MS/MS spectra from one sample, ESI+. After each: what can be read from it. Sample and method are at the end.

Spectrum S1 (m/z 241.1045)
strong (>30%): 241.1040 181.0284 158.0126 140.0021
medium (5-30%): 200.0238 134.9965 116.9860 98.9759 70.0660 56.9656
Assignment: Unknown. Energy setting: 27.5.

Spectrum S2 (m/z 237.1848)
strong (>30%): 219.1747 [C15H23O+ (H2O lost)] 197.0008 192.0657 137.0966 [C9H13O+ (C6H12O lost)] 95.0860 [C7H11+ (C8H14O2 lost)] 85.0653 [C5H9O+ (C10H16O lost)] 81.0706 [C6H9+ (C9H16O2 lost)] 67.0548 [C5H7+ (C10H18O2 lost)] 57.0706 [C4H9+ (C11H16O2 lost)]
medium (5-30%): 111.9847
Assignment: Likely formula C15H24O2 ([M+H]+, ion C15H25O2+). (p = 0.90). Energy setting: 27.5.

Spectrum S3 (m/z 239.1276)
strong (>30%): 57.0707 [C4H9+ (C9H10O4 lost)]
medium (5-30%): 221.1168 [C13H17O3+ (H2O lost)] 193.1223 [C12H17O2+ (CH2O2 lost)] 137.0598 [C8H9O2+ (C5H10O2 lost)] 135.0442 [C8H7O2+ (C5H12O2 lost)] 107.0496 [C7H7O+ (C6H12O3 lost)]
weak (<5%): 239.1278 [precursor] 109.0651 [C7H9O+ (C6H10O3 lost)] 91.0548 [C7H7+ (C6H12O4 lost)] 79.0549
Assignment: Likely formula C13H18O4 ([M+H]+, ion C13H19O4+). (p = 0.91). Energy setting: 27.5.

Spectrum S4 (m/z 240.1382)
strong (>30%): 91.0547 [C7H7+ (C9H11NO lost)]
medium (5-30%): 240.1386 [precursor] 181.1010 [C14H13+ (C2H5NO lost)] 120.0810 [C8H10N+ (C8H8O lost)]
weak (<5%): 106.0655 65.0392
Assignment: Composition C16H18NO+; not identified further. Likely class: Benzene and substituted derivatives. (p = 1.00). Energy setting: 27.5.

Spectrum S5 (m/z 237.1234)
strong (>30%): 192.0656 [C10H10NO3+ (C2H7N lost)] 166.0863 [C9H12NO2+ (C3H5NO lost)] 120.0810 [C8H10N+ (C4H7NO3 lost)]
medium (5-30%): 148.0759 [C9H10NO+ (C3H7NO2 lost)] 146.0600 [C9H8NO+ (C3H9NO2 lost)] 84.0813 [C5H10N+ (C7H7NO3 lost)] 81.0341 72.0815 [C4H10N+ (C8H7NO3 lost)]
weak (<5%): 237.1239 [precursor] 118.0651
Assignment: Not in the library, but it fragments like Glycyl-L-phenylalanine (NCC(=O)NC(Cc1ccccc1)C(=O)O) offset by +14.0157 = +CH2. Ion C12H17N2O3+, neutral C12H16N2O3. The formula is firmer than the structure. Energy setting: 27.5.

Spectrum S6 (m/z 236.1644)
strong (>30%): 236.1640 [precursor] 176.1434 [C12H18N+ (C2H4O2 lost)] 163.0988 [C10H13NO+•]
medium (5-30%): 191.1667 [C13H21N+•] 166.0861 [C9H12NO2+ (C5H10 lost)] 162.0914 [C10H12NO+ (C4H10O lost)] 120.0810 [C8H10N+ (C6H12O2 lost)] 93.0703 [C7H9+ (C7H13NO2 lost)] 81.0703 [C6H9+ (C8H13NO2 lost)] 57.0705 [C4H9+ (C10H13NO2 lost)]
Assignment: Composition C14H22NO2+; not identified further. (p = 0.96). Energy setting: 27.5.
Candidates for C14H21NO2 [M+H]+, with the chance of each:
  2,6-ditert-butyl-4-nitrosophenol, CC(C)(C)c1cc(N=O)cc(C(C)(C)C)c1O (30%)
  something else (70%)

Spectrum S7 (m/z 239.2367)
strong (>30%): 95.0859 [C7H11+ (C9H20O lost)] 81.0705 [C6H9+ (C10H22O lost)] 71.0862 [C5H11+ (C11H20O lost)] 67.0550 [C5H7+ (C11H24O lost)] 57.0707 [C4H9+ (C12H22O lost)]
medium (5-30%): 109.1015 [C8H13+ (C8H18O lost)] 85.1017 [C6H13+ (C10H18O lost)] 83.0861 [C6H11+ (C10H20O lost)] 69.0706 [C5H9+ (C11H22O lost)] 55.0551 [C4H7+ (C12H24O lost)]
Assignment: Composition C16H31O+; not identified further. Likely class: Fatty Acyls. (p = 1.00). Energy setting: 27.5.

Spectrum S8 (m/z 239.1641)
strong (>30%): 139.1116 [C9H15O+ (C5H8O2 lost)] 121.1015 [C9H13+ (C5H10O3 lost)] 93.0704 [C7H9+ (C7H14O3 lost)] 81.0705 [C6H9+ (C8H14O3 lost)] 69.0706 [C5H9+ (C9H14O3 lost)]
medium (5-30%): 95.0860 [C7H11+ (C7H12O3 lost)] 85.0288 [C4H5O2+ (C10H18O lost)] 67.0549 [C5H7+ (C9H16O3 lost)] 57.0706 [C4H9+ (C10H14O3 lost)] 55.0550 [C4H7+ (C10H16O3 lost)]
Assignment: Composition C14H23O3+; not identified further. (p = 1.00). Energy setting: 27.5.

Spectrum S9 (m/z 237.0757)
strong (>30%): 219.0649 [C12H11O4+ (H2O lost)] 193.0495 [C10H9O4+ (C2H4O lost)] 173.0598 [C11H9O2+ (CH2O2 + H2O lost)] 147.0441 [C9H7O2+ (C3H6O3 lost)] 145.0650 [C10H9O+ (C2H4O4 lost)] 123.0442 [C7H7O2+ (C5H6O3 lost)] 103.0547 [C8H7+ (C4H6O5 lost)] 95.0496 [C6H7O+ (C6H6O4 lost)] 91.0547 [C7H7+ (C5H6O5 lost)]
medium (5-30%): 131.0492 [C9H7O+ (C3H6O4 lost)]
Assignment: Likely formula C12H12O5 ([M+H]+, ion C12H13O5+). (p = 0.92). Energy setting: 27.5.

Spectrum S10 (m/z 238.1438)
strong (>30%): 238.1435 [precursor] 192.1382 [C12H18NO+ (CH2O2 lost)] 174.1277 [C12H16N+ (CH2O2 + H2O lost)] 120.0810 [C8H10N+ (C5H10O3 lost)]
medium (5-30%): 220.1332 [C13H18NO2+ (H2O lost)] 197.0007 117.0703 [C9H9+ (C4H11NO3 lost)] 114.0552 [C5H8NO2+ (C8H12O lost)] 105.0703 [C8H9+ (C5H11NO3 lost)] 103.0546 [C8H7+ (C5H13NO3 lost)]
Assignment: Likely formula C13H19NO3 ([M+H]+, ion C13H20NO3+). Likely class: Carboxylic acids and derivatives. (p = 0.96). Energy setting: 27.5.
Candidates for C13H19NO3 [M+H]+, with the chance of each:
  CC(O)C(C)NC(Cc1ccccc1)C(=O)O (in silico) (16%)
  something else (84%)

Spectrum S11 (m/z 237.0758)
strong (>30%): 237.0755 [precursor] 219.0647 [C12H11O4+ (H2O lost)] 201.0543 [C12H9O3+ (2 H2O lost)] 193.0499 [C10H9O4+ (C2H4O lost)] 192.0651 173.0598 [C11H9O2+ (CH2O2 + H2O lost)] 103.0545 [C8H7+ (C4H6O5 lost)] 95.0497 [C6H7O+ (C6H6O4 lost)] 91.0547 [C7H7+ (C5H6O5 lost)] 57.0706 [C4H9+ (C8H4O5 lost)]
Assignment: Likely formula C12H12O5 ([M+H]+, ion C12H13O5+). (p = 0.94). Energy setting: 27.5.
Candidates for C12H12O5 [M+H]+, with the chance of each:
  Aspergillusol B, C=C(C)C#CC1=CC2OC(=O)OC2C(O)C1O (10%)
  O=C(O)CC(O)C=CC#CC#CC(O)C1CO1 (in silico) (8%)
  C=C(C)C#CC1=CC(O)C(O)C2OC(=O)OC12 (7%)
  something else (75%)

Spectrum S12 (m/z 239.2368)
strong (>30%): 109.1016 [C8H13+ (C8H18O lost)] 95.0860 [C7H11+ (C9H20O lost)] 83.0861 [C6H11+ (C10H20O lost)] 81.0705 [C6H9+ (C10H22O lost)] 71.0499 [C4H7O+ (C12H24 lost)] 69.0706 [C5H9+ (C11H22O lost)] 67.0549 [C5H7+ (C11H24O lost)] 55.0551 [C4H7+ (C12H24O lost)]
medium (5-30%): 97.1016 [C7H13+ (C9H18O lost)] 57.0708 [C4H9+ (C12H22O lost)]
Assignment: Composition C16H31O+; not identified further. (p = 1.00). Energy setting: 27.5.

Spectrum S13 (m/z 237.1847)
strong (>30%): 219.1743 [C15H23O+ (H2O lost)] 197.0007 137.0963 [C9H13O+ (C6H12O lost)] 95.0860 [C7H11+ (C8H14O2 lost)] 85.0653 [C5H9O+ (C10H16O lost)] 81.0704 [C6H9+ (C9H16O2 lost)] 57.0707 [C4H9+ (C11H16O2 lost)]
medium (5-30%): 93.0704 [C7H9+ (C8H16O2 lost)] 79.0549 [C6H7+ (C9H18O2 lost)] 67.0550 [C5H7+ (C10H18O2 lost)]
Assignment: Likely formula C15H24O2 ([M+H]+, ion C15H25O2+). (p = 0.91). Energy setting: 27.5.

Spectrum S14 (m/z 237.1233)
strong (>30%): 192.0654 [C10H10NO3+ (C2H7N lost)] 120.0810 [C8H10N+ (C4H7NO3 lost)]
medium (5-30%): 237.1240 [precursor] 148.0756 [C9H10NO+ (C3H7NO2 lost)] 147.0678 146.0600 [C9H8NO+ (C3H9NO2 lost)] 118.0653 [C8H8N+ (C4H9NO3 lost)] 109.0287 [C6H5O2+ (C6H12N2O lost)] 103.0546 [C8H7+ (C4H10N2O3 lost)] 81.0341 [C5H5O+ (C7H12N2O2 lost)]
Assignment: Composition C12H17N2O3+; not identified further. (p = 1.00). Energy setting: 27.5.

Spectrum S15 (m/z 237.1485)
strong (>30%): 237.1482 [precursor] 219.1379 [C14H19O2+ (H2O lost)] 109.1014 [C8H13+ (C6H8O3 lost)] 95.0860 [C7H11+ (C7H10O3 lost)] 93.0704 [C7H9+ (C7H12O3 lost)] 67.0549 [C5H7+ (C9H14O3 lost)]
medium (5-30%): 159.1166 [C12H15+ (C2H6O3 lost)] 119.0856 [C9H11+ (C5H10O3 lost)] 107.0857 [C8H11+ (C6H10O3 lost)] 81.0705 [C6H9+ (C8H12O3 lost)]
Assignment: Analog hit: FA 18:2;O3 | [M+H-2H2O]+ | delta -56.0626 | -C4H8. Ion formula C14H21O3+. The link is tentative. Energy setting: 27.5.

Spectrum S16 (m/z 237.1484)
strong (>30%): 237.1481 [precursor] 219.1377 [C14H19O2+ (H2O lost)] 159.1163 [C12H15+ (C2H6O3 lost)] 131.0855 [C10H11+ (C4H10O3 lost)] 95.0860 [C7H11+ (C7H10O3 lost)] 93.0702 [C7H9+ (C7H12O3 lost)] 91.0547 [C7H7+ (C7H14O3 lost)] 81.0705 [C6H9+ (C8H12O3 lost)] 79.0548 [C6H7+ (C8H14O3 lost)] 67.0549 [C5H7+ (C9H14O3 lost)]
Assignment: Composition C14H21O3+; not identified further. (p = 1.00). Energy setting: 27.5.

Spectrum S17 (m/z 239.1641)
strong (>30%): 139.1116 [C9H15O+ (C5H8O2 lost)] 95.0860 [C7H11+ (C7H12O3 lost)] 93.0705 [C7H9+ (C7H14O3 lost)] 81.0705 [C6H9+ (C8H14O3 lost)] 69.0706 [C5H9+ (C9H14O3 lost)] 67.0550 [C5H7+ (C9H16O3 lost)] 57.0707 [C4H9+ (C10H14O3 lost)] 55.0550 [C4H7+ (C10H16O3 lost)]
medium (5-30%): 121.1012 [C9H13+ (C5H10O3 lost)] 79.0549 [C6H7+ (C8H16O3 lost)]
Assignment: Composition C14H23O3+; not identified further. (p = 1.00). Energy setting: 27.5.

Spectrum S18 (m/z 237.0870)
strong (>30%): 146.0600 [C9H8NO+ (C2H5NO3 lost)]
medium (5-30%): 192.0654 [C10H10NO3+ (CH3NO lost)] 74.0243 [C2H4NO2+ (C9H9NO2 lost)]
weak (<5%): 237.0888 [precursor] 148.0760 [C9H10NO+ (C2H3NO3 lost)] 147.0676 128.0495 118.0655 81.0340 [C5H5O+ (C6H8N2O3 lost)] 72.0814
Assignment: Likely formula C11H12N2O4 ([M+H]+, ion C11H13N2O4+). Likely class: Indoles and derivatives. (p = 0.91). Energy setting: 27.5.
Candidates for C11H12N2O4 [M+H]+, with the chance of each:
  Formylkynurenine, NC(CC(=O)c1ccccc1NC=O)C(=O)O (30%)
  3-(3-hydroxy-2-oxo-2,3-dihydro-1H-indol-3-yl)-alanine, NC(CC1(O)C(=O)Nc2ccccc21)C(=O)O (5%)
  something else (65%)

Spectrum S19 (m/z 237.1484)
strong (>30%): 237.1490 [precursor] 219.1383 [C14H19O2+ (H2O lost)] 137.0960 [C9H13O+ (C5H8O2 lost)] 109.1016 [C8H13+ (C6H8O3 lost)] 99.0446 [C5H7O2+ (C9H14O lost)] 95.0860 [C7H11+ (C7H10O3 lost)] 93.0704 [C7H9+ (C7H12O3 lost)] 81.0341 [C5H5O+ (C9H16O2 lost)] 67.0549 [C5H7+ (C9H14O3 lost)] 57.0343 [C3H5O+ (C11H16O2 lost)]
Assignment: Composition C14H21O3+; not identified further. (p = 1.00). Energy setting: 27.5.

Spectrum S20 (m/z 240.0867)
strong (>30%): 240.0869 [precursor] 204.0653 [C11H10NO3+ (2 H2O lost)] 154.0499 [C7H8NO3+ (C4H6O2 lost)] 87.0446 [C4H7O2+ (C7H7NO3 lost)]
medium (5-30%): 222.0768 [C11H12NO4+ (H2O lost)] 148.0754 [C9H10NO+ (C2H4O4 lost)] 137.0596 [C8H9O2+ (C3H5NO3 lost)] 136.0394 [C7H6NO2+ (C4H8O3 lost)] 110.0604 [C6H8NO+ (C5H6O4 lost)] 69.0342 [C4H5O+ (C7H9NO4 lost)]
Assignment: Likely formula C11H13NO5 ([M+H]+, ion C11H14NO5+). Likely class: Carboxylic acids and derivatives. (p = 0.97). Energy setting: 27.5.
Candidates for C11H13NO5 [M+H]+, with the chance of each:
  O=C(O)CCCNc1cc(C(=O)O)ccc1O (in silico) (13%)
  Nc1ccc(C(=O)O)cc1OCCCC(=O)O (in silico) (4%)
  something else (83%)

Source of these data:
Study organism: Ginkgo biloba
Acquired on: Q Exactive
Project: Reference metabolome of Ginkgo biloba, several tissues, redundant spectra removed
